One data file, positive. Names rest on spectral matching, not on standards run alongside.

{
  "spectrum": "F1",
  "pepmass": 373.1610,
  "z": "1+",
  "peak_list": [[130.0864, 10, "C6H12NO2+"], [132.1020, 36, "C6H14NO2+"], [196.1445, 18], [197.1286, 21, "C10H17N2O2+"], [210.0764, 14, "C10H12NO4+"], [210.1126, 10, "C11H16NO3+"], [211.0871, 9, "C13H11N2O+"], [214.0714, 10, "C9H12NO5+"], [224.1395, 13], [227.1028, 12, "C10H15N2O4+"], [228.0869, 10, "C10H14NO5+"], [238.1076, 53, "C12H16NO4+"], [242.0661, 36, "C10H12NO6+"], [256.0818, 83, "C11H14NO6+"], [256.1181, 37, "C12H18NO5+"], [281.1497, 31, "C14H21N2O4+ (C2H4O4 lost)"], [284.1131, 52, "C13H18NO6+ (C3H7NO2 lost)"], [309.1448, 17, "C15H21N2O5+ (CH2O2 + H2O lost)"], [327.1555, 100, "C15H23N2O6+ (CH2O2 lost)"], [328.1584, 16], [355.2351, 13], [373.1608, 9, "C16H25N2O8+ (precursor)"]]
}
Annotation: Ion C16H25N2O8+, likely [M+H]+ of C16H24N2O8; structure open. Class: Carboxylic acids and derivatives. Eluted at 148 s.

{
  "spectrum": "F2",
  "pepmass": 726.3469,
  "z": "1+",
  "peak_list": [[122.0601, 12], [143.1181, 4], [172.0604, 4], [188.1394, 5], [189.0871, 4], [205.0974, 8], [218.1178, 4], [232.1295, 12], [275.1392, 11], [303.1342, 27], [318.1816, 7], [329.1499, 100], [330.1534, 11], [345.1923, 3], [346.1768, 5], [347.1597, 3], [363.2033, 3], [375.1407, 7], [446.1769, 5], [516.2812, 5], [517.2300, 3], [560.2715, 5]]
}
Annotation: No annotation. Eluted at 152 s.

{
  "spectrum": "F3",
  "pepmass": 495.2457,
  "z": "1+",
  "peak_list": [[101.0711, 4], [120.0809, 10, "C8H10N+"], [122.0602, 10, "C7H8NO+"], [176.1073, 4, "C11H14NO+"], [221.1288, 100, "C12H17N2O2+"], [222.1323, 8], [231.1134, 3], [233.1649, 3], [247.1291, 40, "C10H19N2O5+"], [248.1324, 3], [249.1236, 57, "C13H17N2O3+"], [250.1273, 6], [261.1603, 4], [264.1230, 5, "C14H18NO4+"], [362.2072, 2]]
}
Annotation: Ion formula C23H35N4O8+; adduct and structure open. Class: Polypeptides. Eluted at 153 s.

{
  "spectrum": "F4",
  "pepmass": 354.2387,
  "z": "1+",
  "peak_list": [[167.1544, 100, "C10H19N2+"], [168.1577, 7], [195.1493, 85, "C11H19N2O+"], [196.1527, 6], [223.1443, 79, "C12H19N2O2+"], [224.1478, 7], [257.1861, 24, "C13H25N2O3+ (C5H7NO lost)"], [258.1898, 2], [354.2389, 16, "C18H32N3O4+ (precursor)"]]
}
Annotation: Ion C18H32N3O4+, likely [M+H]+ of C18H31N3O4; structure open. Class: Carboxylic acids and derivatives. Eluted at 162 s.

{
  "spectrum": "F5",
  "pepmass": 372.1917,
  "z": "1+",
  "peak_list": [[120.0809, 3], [128.0707, 23, "C6H10NO2+"], [132.0808, 27, "C9H10N+"], [185.1107, 2], [201.1387, 100, "C13H17N2+"], [202.1422, 8], [229.1338, 51, "C14H17N2O+"], [230.1373, 5], [242.0661, 3], [252.1233, 4], [257.1286, 55, "C15H17N2O2+"], [258.1323, 5], [275.1392, 29, "C15H19N2O3+ (C5H7NO lost)"], [276.1429, 3], [327.1551, 5], [372.1920, 8, "C20H26N3O4+ (precursor)"]]
}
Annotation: Ion C20H26N3O4+, likely [M+H]+ of C20H25N3O4; structure open. Class: Carboxylic acids and derivatives. Eluted at 165 s.

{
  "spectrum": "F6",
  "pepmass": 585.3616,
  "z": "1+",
  "peak_list": [[100.0393, 5, "C4H6NO2+"], [102.0550, 7], [166.0863, 6, "C9H12NO2+"], [168.1021, 16, "C9H14NO2+"], [183.1130, 11, "C9H15N2O2+"], [185.1286, 12, "C9H17N2O2+"], [186.1127, 4, "C9H16NO3+"], [197.0923, 12], [197.1285, 4], [201.1234, 31, "C9H17N2O3+"], [243.1341, 10], [267.1342, 38, "C13H19N2O4+"], [268.1372, 4], [283.1289, 4, "C13H19N2O5+"], [285.1447, 14, "C13H21N2O5+"], [326.1349, 7], [367.2345, 6, "C18H31N4O4+"], [385.2448, 100, "C18H33N4O5+"], [386.2483, 12], [401.2403, 3, "C18H33N4O6+"], [567.3523, 5], [585.3613, 80, "C27H49N6O8+ (precursor)"]]
}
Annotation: Tentative: dehydroxynocardamine (C27H48N6O8, [M+H]+), O=C1CCC(=O)NCCCCCN(O)C(=O)CCC(=O)NCCCCCN(O)C(=O)CCC(=O)NCCCCCN1, or a close isomer. Class: Macrolactams. Eluted at 166 s.

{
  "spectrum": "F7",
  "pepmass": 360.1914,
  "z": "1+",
  "peak_list": [[116.0707, 17, "C5H10NO2+"], [118.0864, 2], [120.0809, 7, "C8H10N+"], [132.1020, 24, "C6H14NO2+"], [133.1053, 2], [183.1130, 11, "C9H15N2O2+"], [201.1234, 41, "C9H17N2O3+"], [202.1270, 2], [211.1077, 3], [217.1338, 100, "C13H17N2O+"], [218.1375, 7], [229.1185, 5, "C10H17N2O4+"], [245.1287, 37, "C14H17N2O2+"], [246.1326, 3], [263.1393, 12, "C14H19N2O3+ (C5H7NO lost)"], [360.1912, 3, "C19H26N3O4+ (precursor)"]]
}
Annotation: Ion C19H26N3O4+, likely [M+H]+ of C19H25N3O4; structure open. Class: Polypeptides. Eluted at 166 s.
Chance of each structure for C19H25N3O4 [M+H]+: Pro-Phe-Pro, O=C(NC(Cc1ccccc1)C(=O)N1CCCC1C(=O)O)C1CCCN1 0.46; Phe-Pro-Pro, NC(Cc1ccccc1)C(=O)N1CCCC1C(=O)N1CCCC1C(=O)O 0.19; something else 0.35

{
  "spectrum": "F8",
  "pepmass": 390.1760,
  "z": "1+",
  "peak_list": [[103.0390, 14, "C4H7O3+"], [132.1020, 10, "C6H14NO2+"], [139.0391, 17, "C7H7O3+"], [167.0341, 15, "C8H7O4+"], [169.0861, 13, "C9H13O3+"], [174.0585, 19], [175.0621, 12, "C10H9NO2+•"], [184.0606, 18, "C8H10NO4+"], [188.1281, 11, "C9H18NO3+"], [208.1333, 73, "C12H18NO2+"], [234.1128, 17], [252.1232, 100, "C13H18NO4+"], [254.1389, 13, "C13H20NO4+"], [259.0815, 26, "C11H15O7+"], [259.1438, 11], [270.1338, 50, "C13H20NO5+"], [298.1289, 12, "C14H20NO6+ (C3H8O3 lost)"], [308.1495, 10, "C16H22NO5+ (CH6O4 lost)"], [326.1600, 27, "C16H24NO6+ (CH2O2 + H2O lost)"], [328.1757, 39, "C16H26NO6+ (CH2O3 lost)"], [354.1551, 15, "C17H24NO7+ (2 H2O lost)"], [372.1660, 74, "C17H26NO8+ (H2O lost)"]]
}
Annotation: Ion formula C17H28NO9+; adduct and structure open. Class: Carboxylic acids and derivatives. Eluted at 168 s.

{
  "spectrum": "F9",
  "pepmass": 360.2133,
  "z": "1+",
  "peak_list": [[132.1020, 10, "C6H14NO2+"], [155.1180, 3], [183.1130, 5, "C9H15N2O2+"], [184.0969, 3], [201.1234, 100, "C9H17N2O3+"], [202.1270, 6], [217.1337, 10, "C13H17N2O+"], [229.1185, 12, "C10H17N2O4+"], [245.1286, 4]]
}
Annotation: Ion C16H30N3O6+, likely [M+H]+ of C16H29N3O6; structure open. Eluted at 169 s.

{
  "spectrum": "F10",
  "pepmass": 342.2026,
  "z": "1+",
  "peak_list": [[116.0706, 5, "C5H10NO2+"], [118.0863, 6, "C5H12NO2+"], [132.1020, 100, "C6H14NO2+"], [133.1051, 4], [155.1179, 3], [183.1129, 80, "C9H15N2O2+"], [183.1493, 24, "C10H19N2O+"], [184.1163, 4], [197.1286, 6, "C10H17N2O2+"], [204.0655, 4], [211.1078, 9, "C10H15N2O3+"], [211.1441, 9, "C11H19N2O2+"], [228.1208, 12], [245.1863, 3]]
}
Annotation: Ion C16H28N3O5+, likely [M+H]+ of C16H27N3O5; structure open. Eluted at 170 s.

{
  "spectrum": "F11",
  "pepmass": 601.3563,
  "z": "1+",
  "peak_list": [[100.0394, 6, "C4H6NO2+"], [102.0914, 4, "C5H12NO+"], [138.0916, 3, "C8H12NO+"], [154.0865, 7, "C8H12NO2+"], [165.1025, 9, "C9H13N2O+"], [166.0865, 15, "C9H12NO2+"], [183.1130, 17, "C9H15N2O2+"], [201.1235, 100, "C9H17N2O3+"], [202.1270, 7], [219.1342, 3, "C9H19N2O4+"], [283.1292, 15, "C13H19N2O5+"], [301.1397, 9, "C13H21N2O6+"], [319.2343, 2, "C14H31N4O4+"], [383.2291, 4], [401.2399, 91, "C18H33N4O6+"], [402.2436, 14], [517.3038, 3], [601.3560, 35, "C27H49N6O9+ (precursor)"]]
}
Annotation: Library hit: deferrioxamine E; C27H48N6O9; [M+H]+; O=C1CCC(=O)N(O)CCCCCNC(=O)CCC(=O)N(O)CCCCCNC(=O)CCC(=O)N(O)CCCCCN1. Class: Macrolactams. Eluted at 175 s.

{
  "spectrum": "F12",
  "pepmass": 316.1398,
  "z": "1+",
  "peak_list": [[111.0441, 3], [132.1020, 73, "C6H14NO2+"], [133.1054, 3], [139.0390, 24, "C7H7O3+"], [140.0706, 4], [156.0656, 4, "C7H10NO3+"], [166.0500, 5, "C8H8NO3+"], [167.0340, 24, "C8H7O4+"], [182.1177, 5, "C10H16NO2+"], [184.0606, 34, "C8H10NO4+"], [185.0446, 10, "C8H9O5+"], [202.0710, 11, "C8H12NO5+"], [206.1178, 5, "C12H16NO2+"], [224.1283, 3], [234.1127, 11, "C13H16NO3+ (CH6O4 lost)"], [252.1232, 100, "C13H18NO4+ (CH2O2 + H2O lost)"], [253.1268, 11], [270.1338, 75, "C13H20NO5+ (CH2O2 lost)"], [271.1367, 7], [280.1186, 6, "C14H18NO5+ (2 H2O lost)"], [298.1287, 17, "C14H20NO6+ (H2O lost)"], [316.1404, 4, "C14H22NO7+ (precursor)"]]
}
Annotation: Ion C14H22NO7+, likely [M+H]+ of C14H21NO7; structure open. Class: Carboxylic acids and derivatives. Eluted at 177 s.

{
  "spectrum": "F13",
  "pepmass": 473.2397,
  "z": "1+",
  "peak_list": [[114.0551, 11, "C5H8NO2+"], [141.1022, 9, "C7H13N2O+"], [148.0605, 20, "C5H10NO4+"], [156.0810, 11, "C11H10N+"], [158.0966, 100, "C11H12N+"], [159.0999, 7], [184.0757, 8, "C12H10NO+"], [185.1074, 61, "C12H13N2+"], [196.0757, 26, "C13H10NO+"], [212.0920, 11, "C10H14NO4+"], [213.1028, 10, "C13H13N2O+"], [229.1551, 8, "C11H21N2O3+"], [243.0979, 19, "C10H15N2O5+"], [253.1186, 17, "C12H17N2O4+"], [261.1445, 9, "C11H21N2O5+"], [271.1291, 19, "C12H19N2O5+"], [298.1916, 72, "C18H24N3O+"], [299.1241, 17, "C13H19N2O6+"], [299.1950, 9], [309.1598, 6, "C19H21N2O2+"], [326.1867, 16, "C19H24N3O2+"], [473.2395, 7, "C24H33N4O6+ (precursor)"]]
}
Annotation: Ion C24H33N4O6+, likely [M+H]+ of C24H32N4O6; structure open. Eluted at 180 s.

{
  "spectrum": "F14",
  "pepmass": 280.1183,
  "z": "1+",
  "peak_list": [[115.0391, 11, "C5H7O3+"], [120.0809, 100, "C8H10N+"], [121.0842, 4], [131.0493, 4, "C9H7O+"], [144.0657, 3], [149.0599, 3], [166.0865, 42, "C9H12NO2+"], [173.0598, 2], [198.0913, 2], [216.1022, 90, "C13H14NO2+ (CH2O2 + H2O lost)"], [217.1056, 5], [234.0764, 3], [234.1128, 10, "C13H16NO3+ (CH2O2 lost)"], [244.0971, 12, "C14H14NO3+ (2 H2O lost)"], [262.1077, 16, "C14H16NO4+ (H2O lost)"]]
}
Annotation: Ion C14H18NO5+, likely [M+H]+ of C14H17NO5; structure open. Class: Carboxylic acids and derivatives. Eluted at 180 s.
Chance of each structure for C14H17NO5 [M+H]+: 5-[[(1S)-1-carboxy-2-phenylethyl]amino]-5-oxopentanoic acid, O=C(O)CCCC(=O)NC(Cc1ccccc1)C(=O)O 0.14; CC(CC(=O)NC(Cc1ccccc1)C(=O)O)C(=O)O (in silico) 0.04; CC(CC(=O)O)C(=O)NC(Cc1ccccc1)C(=O)O (in silico) 0.04; something else 0.78

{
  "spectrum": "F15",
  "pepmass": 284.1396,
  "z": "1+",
  "peak_list": [[115.0866, 2, "C5H11N2O+"], [130.0652, 100, "C9H8N+ indolylmethyl (quinolinium)"], [131.0685, 6], [132.0808, 8, "C9H10N+ from *Cc1c[nH]c2ccccc12"], [153.0660, 3, "C7H9N2O2+ from *C1NC(=O)C2CCCN2C1=O"], [170.0601, 13, "C11H8NO+"], [238.1077, 2], [284.1394, 29, "C16H18N3O2+ (precursor)"]]
}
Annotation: [M+H]+, C16H17N3O2, O=C1NC(Cc2c[nH]c3ccccc23)C(=O)N2CCCC12, cyclo(L-Trp-L-Pro) [level 2]. (Organic acids and derivatives / Carboxylic acids and derivatives). Eluted at 181 s.

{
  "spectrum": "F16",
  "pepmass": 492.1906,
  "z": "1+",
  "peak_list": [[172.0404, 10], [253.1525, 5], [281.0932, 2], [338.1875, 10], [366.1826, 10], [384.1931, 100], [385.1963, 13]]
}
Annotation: Unassigned. Eluted at 183 s.

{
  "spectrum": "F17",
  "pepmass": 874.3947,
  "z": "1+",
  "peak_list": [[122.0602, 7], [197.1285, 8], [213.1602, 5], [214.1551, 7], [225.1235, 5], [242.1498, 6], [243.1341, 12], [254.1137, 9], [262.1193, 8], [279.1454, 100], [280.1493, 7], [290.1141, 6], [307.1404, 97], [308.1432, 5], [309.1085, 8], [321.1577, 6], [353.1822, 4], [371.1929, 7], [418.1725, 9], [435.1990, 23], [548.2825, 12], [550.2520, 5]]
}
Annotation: No annotation. Eluted at 184 s.

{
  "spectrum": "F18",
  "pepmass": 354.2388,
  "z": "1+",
  "peak_list": [[120.0808, 7, "C8H10N+"], [153.1387, 4], [167.1544, 100, "C10H19N2+"], [168.1578, 6], [181.1334, 2], [195.1493, 67, "C11H19N2O+"], [196.1524, 5], [201.1235, 10, "C9H17N2O3+"], [209.1289, 3], [216.1021, 13], [223.1443, 84, "C12H19N2O2+"], [224.1479, 7], [244.0971, 4], [257.1862, 40, "C13H25N2O3+ (C5H7NO lost)"], [258.1897, 3], [262.1076, 3], [276.0873, 3], [336.1447, 4], [354.2391, 30, "C18H32N3O4+ (precursor)"]]
}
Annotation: Ion C18H32N3O4+, likely [M+H]+ of C18H31N3O4; structure open. Class: Carboxylic acids and derivatives. Eluted at 187 s.

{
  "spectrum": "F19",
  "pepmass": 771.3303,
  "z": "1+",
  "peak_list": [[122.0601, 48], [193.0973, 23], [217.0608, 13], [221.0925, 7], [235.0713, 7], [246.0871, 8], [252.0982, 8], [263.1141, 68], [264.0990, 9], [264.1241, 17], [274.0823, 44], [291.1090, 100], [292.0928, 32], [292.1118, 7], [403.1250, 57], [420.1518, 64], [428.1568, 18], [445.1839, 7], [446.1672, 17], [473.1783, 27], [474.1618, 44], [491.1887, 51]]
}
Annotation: Unknown. Eluted at 189 s.

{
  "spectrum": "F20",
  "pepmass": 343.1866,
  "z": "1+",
  "peak_list": [[115.0389, 3], [116.0707, 3], [138.0914, 4], [158.0966, 6, "C11H12N+"], [166.0863, 4], [184.0969, 71, "C9H14NO3+"], [185.1003, 3], [212.0918, 100, "C10H14NO4+"], [213.0952, 5], [229.1549, 8, "C11H21N2O3+"], [254.1387, 2], [297.1808, 4], [325.1760, 56, "C16H25N2O5+ (H2O lost)"], [326.1794, 6]]
}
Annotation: Ion C16H27N2O6+, likely [M+H]+ of C16H26N2O6; structure open. Eluted at 192 s.
Chance of each structure for C16H26N2O6 [M+H]+: CCC(C)C(NC(=O)C1CCCN1C(=O)CCCC(=O)O)C(=O)O (in silico) 0.07; CC(C)CC(NC(=O)C1CCCN1C(=O)CCCC(=O)O)C(=O)O (in silico) 0.05; something else 0.88

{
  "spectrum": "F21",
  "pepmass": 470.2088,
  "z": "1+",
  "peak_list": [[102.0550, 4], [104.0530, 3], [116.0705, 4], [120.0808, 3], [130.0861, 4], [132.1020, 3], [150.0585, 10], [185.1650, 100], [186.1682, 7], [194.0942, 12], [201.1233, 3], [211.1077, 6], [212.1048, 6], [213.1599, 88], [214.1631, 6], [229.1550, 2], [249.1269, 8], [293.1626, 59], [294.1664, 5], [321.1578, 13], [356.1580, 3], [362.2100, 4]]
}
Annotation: No confident match or formula. Eluted at 192 s.

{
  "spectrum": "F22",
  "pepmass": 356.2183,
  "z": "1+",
  "peak_list": [[100.1121, 2], [112.0757, 7, "C6H10NO+"], [129.0659, 13, "C5H9N2O2+"], [132.1020, 100, "C6H14NO2+"], [133.1053, 4], [140.0707, 17, "C7H10NO2+"], [169.1337, 2], [183.1858, 3], [197.1285, 79, "C10H17N2O2+"], [198.1321, 5], [211.1806, 5, "C12H23N2O+"], [225.1235, 5, "C11H17N2O3+"], [225.1599, 10, "C12H21N2O2+"], [243.1705, 3]]
}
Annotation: Ion C17H30N3O5+, likely [M+H]+ of C17H29N3O5; structure open. Eluted at 195 s.

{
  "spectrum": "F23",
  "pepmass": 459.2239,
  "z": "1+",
  "peak_list": [[118.0864, 10, "C5H12NO2+"], [156.0810, 11, "C11H10N+"], [158.0967, 100, "C11H12N+"], [159.0922, 7, "C10H11N2+"], [159.0994, 6], [168.0813, 6, "C12H10N+"], [184.0759, 7, "C12H10NO+"], [185.1075, 57, "C12H13N2+"], [196.0758, 33, "C13H10NO+"], [200.0920, 7, "C9H14NO4+"], [213.0873, 5, "C9H13N2O4+"], [228.0869, 7, "C10H14NO5+"], [229.1185, 11, "C10H17N2O4+"], [257.1133, 21, "C11H17N2O5+"], [267.0974, 5, "C12H15N2O5+"], [284.1247, 5, "C12H18N3O5+"], [285.1083, 28, "C12H17N2O6+"], [314.1501, 12, "C17H20N3O3+"], [325.1189, 7, "C18H17N2O4+"], [342.1452, 20, "C18H20N3O4+"], [442.1978, 6, "C23H28N3O6+ (NH3 lost)"], [459.2261, 5, "C23H31N4O6+ (precursor)"]]
}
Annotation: Ion C23H31N4O6+, likely [M+H]+ of C23H30N4O6; structure open. Class: Carboxylic acids and derivatives. Eluted at 196 s.

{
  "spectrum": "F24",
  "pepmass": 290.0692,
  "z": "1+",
  "peak_list": [[100.0394, 8, "C4H6NO2+"], [104.0529, 13, "C4H10NS+"], [113.0234, 14, "C5H5O3+"], [114.0551, 11, "C5H8NO2+"], [131.0163, 18, "C5H7O2S+"], [133.0319, 35, "C5H9O2S+"], [134.0602, 6, "C8H8NO+"], [142.0500, 11, "C6H8NO3+"], [150.0590, 22, "C5H12NO2S+"], [152.0707, 8, "C8H10NO2+"], [154.0500, 4, "C7H8NO3+"], [170.0450, 4, "C7H8NO4+"], [178.0500, 9, "C9H8NO3+"], [180.0656, 8, "C9H10NO3+"], [196.0605, 100, "C9H10NO4+ (C2H6O2S lost)"], [197.0640, 5], [216.0505, 12, "C8H10NO6+ (C3H6S lost)"], [224.0556, 9, "C10H10NO5+ (CH6OS lost)"], [226.0537, 5, "C10H12NO3S+ (CH2O2 + H2O lost)"], [244.0640, 26, "C10H14NO4S+ (CH2O2 lost)"], [246.0798, 6, "C10H16NO4S+ (CO2 lost)"], [290.0695, 8, "C11H16NO6S+ (precursor)"]]
}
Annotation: Ion C11H16NO6S+, likely [M+H]+ of C11H15NO6S; structure open. Class: Carboxylic acids and derivatives. Eluted at 200 s.

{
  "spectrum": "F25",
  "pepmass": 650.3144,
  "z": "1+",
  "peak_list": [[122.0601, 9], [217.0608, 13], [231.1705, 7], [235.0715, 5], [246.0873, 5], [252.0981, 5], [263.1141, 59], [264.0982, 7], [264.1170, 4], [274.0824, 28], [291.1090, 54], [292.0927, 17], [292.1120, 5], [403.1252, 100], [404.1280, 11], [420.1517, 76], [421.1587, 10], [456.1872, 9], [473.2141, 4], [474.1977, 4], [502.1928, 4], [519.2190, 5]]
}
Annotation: No annotation. Eluted at 202 s.

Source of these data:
Organism or sample type: Streptomyces sp. BK042
Acquired on: Q Exactive
Strain: Streptomyces sp. BK042
Extract: methanol-water (1:1)
Medium: R2A
Method: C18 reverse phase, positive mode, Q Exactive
Material: culture supernatant
Data set: Populus trees 153 microbial isolates
Accession: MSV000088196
